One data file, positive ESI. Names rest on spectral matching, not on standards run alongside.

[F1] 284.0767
DOMINANT [> 30 %]: 85.0280 [C4H5O2+] 108.0440 [C6H6NO+] 238.0711 [C11H12NO5+ loss of CH2O2]. INTERMEDIATE [5–30 %]: 57.0332 [C3H5O+] 84.0440 [C4H6NO+] 122.0596 [C7H8NO+] 126.0546 [C6H8NO2+] 131.0336 [C5H7O4+] 150.0546 [C8H8NO2+] 178.0497 [C9H8NO3+] 192.0653 [C10H10NO3+ loss of C2H4O4]. MINOR [≤ 5 %]: 80.0491 [C5H6N+] 98.0596 109.0279 114.0546 154.0493 164.0703 [C9H10NO2+] 168.0651.
Assignment: Ion formula C12H14NO7+; adduct and structure open. Confidence 0.99. Retention 0.9 min.

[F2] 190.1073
DOMINANT [> 30 %]: 60.0805 [C3H10N+] 85.0281 [C4H5O2+]. INTERMEDIATE [5–30 %]: 57.0333 [C3H5O+] 58.0649 [C3H8N+] 59.0727 70.0648 [C4H8N+] 71.0682 84.0441 [C4H6NO+] 84.0805 [C5H10N+] 85.0838 131.0337 [C5H7O4+ loss of C3H9N] 190.1074 [C8H16NO4+ precursor]. MINOR [≤ 5 %]: 56.0493 112.0755 113.0789 127.0945 130.1055 131.0896.
Assignment: Ion formula C8H16NO4+; adduct and structure open. Confidence 1.00. Retention 0.8 min.

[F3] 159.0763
DOMINANT [> 30 %]: 72.0441 [C3H6NO+ loss of C3H5NO2] 83.0600 [C4H7N2+ loss of C2H4O3] 84.0441 [C4H6NO+ loss of C2H5NO2] 113.0707 [C5H9N2O+ loss of CH2O2] 159.0764 [C6H11N2O3+ precursor]. INTERMEDIATE [5–30 %]: 56.0493 [C3H6N+] 60.0441 [C2H6NO+ loss of C4H5NO2] 70.0648 95.0601 [C5H7N2+ loss of CH2O2 + H2O] 96.0441 [C5H6NO+ loss of CH5NO2]. MINOR [≤ 5 %]: 82.0284 99.0551 [C4H7N2O+ loss of C2H4O2] 100.0391 [C4H6NO2+ loss of C2H5NO] 117.0658 [C4H9N2O2+ loss of C2H2O].
Assignment: Tentative: 5-hydroxyectoine (C6H10N2O3, [M+H]+), CC1=NC(C(=O)O)C(O)CN1, or a close isomer. Belongs to Organic acids and derivatives / Carboxylic acids and derivatives. Retention 0.8 min.

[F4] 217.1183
DOMINANT [> 30 %]: 70.0648 [C4H8N+]. INTERMEDIATE [5–30 %]: 74.0598 [C3H8NO+] 112.0755 [C6H10NO+] 115.0864 [C5H11N2O+] 116.0704 [C5H10NO2+]. MINOR [≤ 5 %]: 56.0493 [C3H6N+] 84.0805 98.0599 157.0971 158.0810.
Assignment: C9H17N2O4+; most likely C9H16N2O4 as [M+H]+. No structure assigned. Class: Carboxylic acids and derivatives. Confidence 0.97. Retention 1.1 min.
Structure candidates for C9H16N2O4 [M+H]+, most likely first: 2,5-Bis(acetylamino)pentanoic acid, CC(=O)NCCCC(NC(C)=O)C(=O)O (0.26); 5-amino-2-(diacetylamino)pentanoic acid, CC(=O)N(C(C)=O)C(CCCN)C(=O)O (0.04); something else (0.70)

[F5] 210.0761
DOMINANT [> 30 %]: 80.0492 [C5H6N+] 84.0441 [C4H6NO+] 85.0281 [C4H5O2+] 95.0601 134.0963. INTERMEDIATE [5–30 %]: 56.0493 [C3H6N+] 68.0493 [C4H6N+] 70.0648 [C4H8N+] 81.0332 [C5H5O+] 84.0805 96.0637 110.0599 [C6H8NO+] 136.0392 [C7H6NO2+ loss of C3H6O2] 136.0756 [C8H10NO+ loss of C2H2O3] 138.0550 [C7H8NO2+ loss of C3H4O2] 164.0562 164.0705 [C9H10NO2+ loss of CH2O2] 210.0760 [C10H12NO4+ precursor].
Assignment: Ion formula C10H12NO4+; adduct and structure open. Confidence 0.99. Retention 1.1 min.

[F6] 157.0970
DOMINANT [> 30 %]: 56.0492 [C3H6N+] 111.0914 [C6H11N2+ loss of CH2O2]. INTERMEDIATE [5–30 %]: 60.0441 [C2H6NO+ loss of C5H7NO] 68.0492 [C4H6N+ loss of C3H7NO2] 70.0648 [C4H8N+ loss of C3H5NO2] 82.0648 [C5H8N+ loss of C2H5NO2] 84.0805 [C5H10N+ loss of C2H3NO2] 97.0758 [C5H9N2+ loss of C2H4O2] 98.0598 [C5H8NO+ loss of C2H5NO] 115.0864 [C5H11N2O+ loss of C2H2O] 157.0971 [C7H13N2O2+ precursor]. MINOR [≤ 5 %]: 72.0804 [C4H10N+ loss of C3H3NO2] 83.0682 84.0441 [C4H6NO+ loss of C3H7NO] 86.0597 87.0630 101.0707.
Assignment: C7H13N2O2+; most likely C7H12N2O2 as [M+H]+. No structure assigned. Class: Carboxylic acids and derivatives. Confidence 0.97. Retention 1.1 min.

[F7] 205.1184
DOMINANT [> 30 %]: 60.0806 [C3H10N+] 146.0448 [C5H8NO4+ loss of C3H9N]. INTERMEDIATE [5–30 %]: 57.0334 [C3H5O+] 72.0442 [C3H6NO+] 83.0126 [C4H3O2+] 85.0282 [C4H5O2+] 100.0392 [C4H6NO2+] 101.0232 [C4H5O3+] 102.0912 [C5H12NO+] 118.0862 [C5H12NO2+ loss of C3H5NO2] 128.0341 [C5H6NO3+ loss of C3H11NO]. MINOR [≤ 5 %]: 55.0177 [C3H3O+] 58.0650 84.0442 [C4H6NO+] 84.0806 88.0391 100.0756.
Assignment: Ion formula C8H17N2O4+; adduct and structure open. Confidence 0.98. Retention 0.8 min.

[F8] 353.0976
DOMINANT [> 30 %]: 85.0283 [C4H5O2+] 177.0661 [C9H9N2O2+] 178.0501 [C9H8NO3+] 223.0716 [C10H11N2O4+] 261.0872 [C13H13N2O4+ loss of C2H4O4] 307.0930 [C14H15N2O6+ loss of CH2O2]. INTERMEDIATE [5–30 %]: 84.0443 [C4H6NO+] 132.0444 [C8H6NO+] 134.0601 [C8H8NO+] 171.0766 [C7H11N2O3+] 176.0582 [C9H8N2O2+•] 178.0738 [C9H10N2O2+•] 209.0923 [C10H13N2O3+] 215.0817 [C12H11N2O2+] 233.0923 [C12H13N2O3+] 237.0873 [C11H13N2O4+] 255.0975 [C11H15N2O5+ loss of C4H2O3] 353.0976 [C15H17N2O8+ precursor].
Assignment: Ion formula C15H17N2O8+; adduct and structure open. Confidence 0.92. Retention 0.9 min.

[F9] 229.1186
DOMINANT [> 30 %]: 58.0653 [C3H8N+] 72.0810 [C4H10N+] 84.0447 [C4H6NO+]. INTERMEDIATE [5–30 %]: 55.0544 [C4H7+] 56.0497 [C3H6N+] 70.0653 [C4H8N+] 82.0654 [C5H8N+] 118.0868 [C5H12NO2+] 124.0763 [C7H10NO+] 130.0504 [C5H8NO3+ loss of C5H9NO] 142.0873 154.9830 183.1142. MINOR [≤ 5 %]: 110.0605 138.0923 141.1031 187.1090 229.1206 [C10H17N2O4+ precursor].
Assignment: Ion formula C10H17N2O4+; adduct and structure open. Class: Carboxylic acids and derivatives. Confidence 1.00. Retention 0.9 min.

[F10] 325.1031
DOMINANT [> 30 %]: 80.0491 [C5H6N+] 84.0441 [C4H6NO+] 85.0280 [C4H5O2+] 97.0281 [C5H5O2+] 125.0707 [C6H9N2O+] 171.0764 [C7H11N2O3+] 209.0923 [C10H13N2O3+] 223.0717 [C10H11N2O4+] 237.0872 [C11H13N2O4+ loss of C3H4O3] 255.0977 [C11H15N2O5+ loss of C3H2O2]. INTERMEDIATE [5–30 %]: 110.0598 [C6H8NO+] 126.0546 [C6H8NO2+] 154.0495 [C7H8NO3+] 163.0864 [C9H11N2O+] 165.1024 [C9H13N2O+] 177.0657 [C9H9N2O2+] 188.9805 191.0814 [C10H11N2O2+].
Assignment: C14H17N2O7+; most likely C14H16N2O7 as [M+H]+. No structure assigned. Confidence 0.83. Retention 0.9 min.

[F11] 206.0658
DOMINANT [> 30 %]: 58.0649 [C3H8N+] 60.0805 [C3H10N+] 68.0491 [C4H6N+] 84.0441 [C4H6NO+] 96.0441 [C5H6NO+] 101.0230 [C4H5O3+] 114.0547 [C5H8NO2+ loss of C2H4O4] 118.0860 [C5H12NO2+ loss of C2O4] 142.0497 [C6H8NO3+ loss of CH2O2 + H2O]. INTERMEDIATE [5–30 %]: 56.0493 [C3H6N+] 57.0332 [C3H5O+] 59.0727 85.0281 [C4H5O2+] 100.0754 [C5H10NO+] 102.0911 146.0447 [C5H8NO4+ loss of C2H4O2] 147.0480 160.0603 [C6H10NO4+ loss of CH2O2].
Assignment: C7H12NO6+; most likely C7H11NO6 as [M+H]+. No structure assigned. Class: Carboxylic acids and derivatives. Confidence 0.99. Retention 0.8 min.
Structure candidates for C7H11NO6 [M+H]+, most likely first: 2-(carboxymethylamino)pentanedioic acid, O=C(O)CCC(NCC(=O)O)C(=O)O (0.49); something else (0.51)

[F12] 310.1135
DOMINANT [> 30 %]: 69.0336 [C4H5O+] 84.0447 [C4H6NO+] 99.0444 [C5H7O2+] 114.0555 [C5H8NO2+] 130.0506 [C5H8NO3+] 148.0613. INTERMEDIATE [5–30 %]: 81.0338 [C5H5O+] 84.0811 [C5H10N+] 85.0287 [C4H5O2+] 97.0288 [C5H5O2+] 98.0604 [C5H8NO+] 102.0554 [C4H8NO2+] 117.0551 [C5H9O3+] 126.0555 [C6H8NO2+] 142.0508 160.0612 226.0726 264.1095.
Assignment: C11H20NO9+; most likely C11H19NO9 as [M+H]+. No structure assigned. Class: Carboxylic acids and derivatives. Confidence 0.99. Retention 0.8 min.
Structure candidates for C11H19NO9 [M+H]+, most likely first: O=C(O)CCC(NCC(=O)C(O)C(O)C(O)CO)C(=O)O (0.35); something else (0.65)

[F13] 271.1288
DOMINANT [> 30 %]: 97.0756 [C5H9N2+] 141.1018 [C7H13N2O+] 271.1288 [C12H19N2O5+ precursor]. INTERMEDIATE [5–30 %]: 70.0647 [C4H8N+] 85.0280 [C4H5O2+]. MINOR [≤ 5 %]: 57.0332 84.0803 113.0229 114.0657 123.0913 [C7H11N2+] 181.0969 253.1181.
Assignment: Ion formula C12H19N2O5+; adduct and structure open. Class: Carboxylic acids and derivatives. Confidence 0.98. Retention 1.1 min.

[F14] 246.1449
DOMINANT [> 30 %]: 84.0805 [C5H10N+] 86.0962 [C5H12N+]. INTERMEDIATE [5–30 %]: 60.0442 [C2H6NO+] 70.0648 [C4H8N+] 71.0682 72.0805 [C4H10N+] 84.0441 [C4H6NO+] 87.0550 [C3H7N2O+] 112.0755 [C6H10NO+] 116.0704 [C5H10NO2+] 126.0912 [C7H12NO+] 129.1021 [C6H13N2O+] 130.0497 [C5H8NO3+] 130.0861 [C6H12NO2+] 133.0606 [C4H9N2O3+] 141.1022 [C7H13N2O+] 147.0765 [C5H11N2O3+ loss of C5H9NO]. MINOR [≤ 5 %]: 136.0392 [C7H6NO2+].
Assignment: C10H20N3O4+; most likely C10H19N3O4 as [M+H]+. No structure assigned. Class: Carboxylic acids and derivatives. Confidence 1.00. Retention 1.1 min.

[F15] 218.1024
DOMINANT [> 30 %]: 70.0649 [C4H8N+] 71.0683 87.0439 [C4H7O2+]. INTERMEDIATE [5–30 %]: 56.0493 [C3H6N+] 84.0442 [C4H6NO+] 84.0806 [C5H10N+] 86.0599 [C4H8NO+] 90.0548 [C3H8NO2+] 98.0599 [C5H8NO+] 104.0705 [C4H10NO2+] 113.0709 114.0549 [C5H8NO2+] 116.0705 [C5H10NO2+] 117.0740 126.0549 [C6H8NO2+ loss of C3H8O3] 126.0913 [C7H12NO+ loss of C2H4O4] 154.0862 [C8H12NO2+ loss of CH2O2 + H2O] 159.0765.
Assignment: C9H16NO5+; most likely C9H15NO5 as [M+H]+. No structure assigned. Class: Carboxylic acids and derivatives. Confidence 0.99. Retention 1.1 min.

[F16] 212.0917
DOMINANT [> 30 %]: 55.0177 [C3H3O+] 134.0600 [C8H8NO+ loss of C2H6O3] 148.0757 [C9H10NO+ loss of CH2O2 + H2O] 176.0707 [C10H10NO2+ loss of 2 H2O]. INTERMEDIATE [5–30 %]: 84.0442 [C4H6NO+] 117.0572 120.0807 [C8H10N+ loss of C2H4O4] 132.0807 [C9H10N+ loss of CH4O4] 138.0549 [C7H8NO2+ loss of C3H6O2] 166.0862 [C9H12NO2+ loss of CH2O2] 194.0813 [C10H12NO3+ loss of H2O]. MINOR [≤ 5 %]: 91.0540 106.0650 [C7H8N+] 131.0729 133.0521 150.0913 152.0898 212.0919 [C10H14NO4+ precursor].
Assignment: C10H14NO4+; most likely C10H13NO4 as [M+H]+. No structure assigned. Confidence 0.90. Retention 1.2 min.

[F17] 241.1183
DOMINANT [> 30 %]: 169.0969 [C8H13N2O2+ loss of C3H4O2] 241.1183 [C11H17N2O4+ precursor]. INTERMEDIATE [5–30 %]: 58.0648 [C3H8N+] 70.0647 [C4H8N+] 84.0440 [C4H6NO+] 84.0804 [C5H10N+] 85.0279 [C4H5O2+] 97.0756 [C5H9N2+] 109.0756 [C6H9N2+] 111.0913 [C6H11N2+] 122.0834 [C7H10N2+•] 123.0913 [C7H11N2+] 155.0812 [C7H11N2O2+ loss of C4H6O2] 168.0889 [C8H12N2O2+•] 195.1126 [C10H15N2O2+ loss of CH2O2]. MINOR [≤ 5 %]: 110.0596 [C6H8NO+] 149.1068 [C9H13N2+ loss of C2H4O4] 181.0967 [C9H13N2O2+ loss of C2H4O2].
Assignment: Ion formula C11H17N2O4+; adduct and structure open. Confidence 0.99. Retention 0.9 min.

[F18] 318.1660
DOMINANT [> 30 %]: 84.0806 [C5H10N+] 126.0912 [C7H12NO+]. INTERMEDIATE [5–30 %]: 84.0443 [C4H6NO+] 189.1234 [C8H17N2O3+]. MINOR [≤ 5 %]: 130.0498 143.1180 255.1340.
Assignment: C13H24N3O6+; most likely C13H23N3O6 as [M+H]+. No structure assigned. Class: Carboxylic acids and derivatives. Confidence 1.00. Retention 1.1 min.
Structure candidates for C13H23N3O6 [M+H]+, most likely first: CC(=O)NCCCCC(NC(=O)CCC(N)C(=O)O)C(=O)O (in silico) (0.16); CC(=O)NC(CCCCNC(=O)CCC(N)C(=O)O)C(=O)O (in silico) (0.03); something else (0.81)

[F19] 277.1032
DOMINANT [> 30 %]: 84.0441 [C4H6NO+] 130.0497 [C5H8NO3+ from *C(=O)CCC(N)C(=O)O]. INTERMEDIATE [5–30 %]: 102.0547 [C4H8NO2+ from *CCC(N)C(=O)O] 148.0603 [C5H10NO4+ from *NC(CCC(=O)O)C(=O)O] 168.0655 [C8H10NO3+]. MINOR [≤ 5 %]: 56.0493 [C3H6N+] 85.0282 [C4H5O2+].
Assignment: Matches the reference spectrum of .gamma.-Glutamyl-L-glutamic Acid. Formula C10H16N2O7, ion [M+H]+, structure NC(CCC(=O)NC(CCC(=O)O)C(=O)O)C(=O)O. Compound class: Organic acids and derivatives / Carboxylic acids and derivatives. Retention 1.1 min.

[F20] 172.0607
DOMINANT [> 30 %]: 84.0442 [C4H6NO+ loss of C3H4O3]. INTERMEDIATE [5–30 %]: 56.0493 [C3H6N+] 70.0649 [C4H8N+] 71.0683 98.0598 [C5H8NO+ loss of C2H2O3] 102.0548 [C4H8NO2+ loss of C3H2O2] 126.0548 [C6H8NO2+ loss of CH2O2] 130.0498 [C5H8NO3+ loss of C2H2O]. MINOR [≤ 5 %]: 60.0442 68.0493 69.0332 71.9290 80.0492 84.0806 [C5H10N+ loss of C2O4] 85.0281 107.9504 112.0755 126.0913.
Assignment: Ion formula C7H10NO4+; adduct and structure open. Confidence 1.00. Retention 0.9 min.

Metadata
Organism: Amycolatopsis japonicum
Mass spectrometer: Orbitrap ID-X
Preparation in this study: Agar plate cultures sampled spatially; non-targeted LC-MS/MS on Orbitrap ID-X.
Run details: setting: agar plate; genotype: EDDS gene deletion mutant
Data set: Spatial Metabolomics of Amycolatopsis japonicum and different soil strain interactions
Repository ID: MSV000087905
